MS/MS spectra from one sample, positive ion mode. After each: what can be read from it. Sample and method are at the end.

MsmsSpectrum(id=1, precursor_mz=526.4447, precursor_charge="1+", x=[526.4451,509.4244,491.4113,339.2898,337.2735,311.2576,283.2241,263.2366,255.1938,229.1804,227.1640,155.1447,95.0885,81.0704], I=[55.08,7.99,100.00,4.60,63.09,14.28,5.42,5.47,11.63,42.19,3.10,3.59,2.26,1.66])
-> [M+NH4]+ of DG 10:0_18:2, C31H56O5 (rule-based lipid annotation). RT = 5.6 min.
Fragment ions: 526.4451: C31H60NO5+ precursor; 491.4113: C31H55O4+ loss of H2O + NH3; 339.2898: C21H39O3+; 337.2735: C21H37O3+; 311.2576: C19H35O3+; 263.2366: C18H31O+; 255.1938: C15H27O3+; 229.1804: C13H25O3+

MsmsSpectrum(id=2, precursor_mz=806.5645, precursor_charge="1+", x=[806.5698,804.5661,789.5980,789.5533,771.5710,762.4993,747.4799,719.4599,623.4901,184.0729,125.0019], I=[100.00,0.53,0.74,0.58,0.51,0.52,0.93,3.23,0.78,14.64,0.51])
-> phosphatidylcholine; PC 38:6; C46H80NO8P; [M+H]+. Only the total of carbons and double bonds is known. RT = 5.8 min.
Fragment ions: 719.4599: C41H68O8P+ loss of C5H13N; 184.0729: C5H15NO4P+

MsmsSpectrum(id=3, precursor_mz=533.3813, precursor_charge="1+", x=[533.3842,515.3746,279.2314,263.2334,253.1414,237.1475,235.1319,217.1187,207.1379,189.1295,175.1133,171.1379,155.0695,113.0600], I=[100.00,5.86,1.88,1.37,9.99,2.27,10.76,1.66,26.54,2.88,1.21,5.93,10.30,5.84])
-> Ion formula C32H53O6+; adduct and structure open. RT = 5.9 min.
Fragment ions: 533.3842: C32H53O6+ precursor; 515.3746: C32H51O5+ loss of H2O; 279.2314: C18H31O2+; 237.1475: C14H21O3+; 235.1319: C14H19O3+; 207.1379: C13H19O2+; 171.1379: C10H19O2+; 155.0695: C8H11O3+; 113.0600: C6H9O2+

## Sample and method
Species: Homo sapiens
Run details: method: positive ion mode; treatment: vehicle control (untreated); material: white adipose tissue
Project: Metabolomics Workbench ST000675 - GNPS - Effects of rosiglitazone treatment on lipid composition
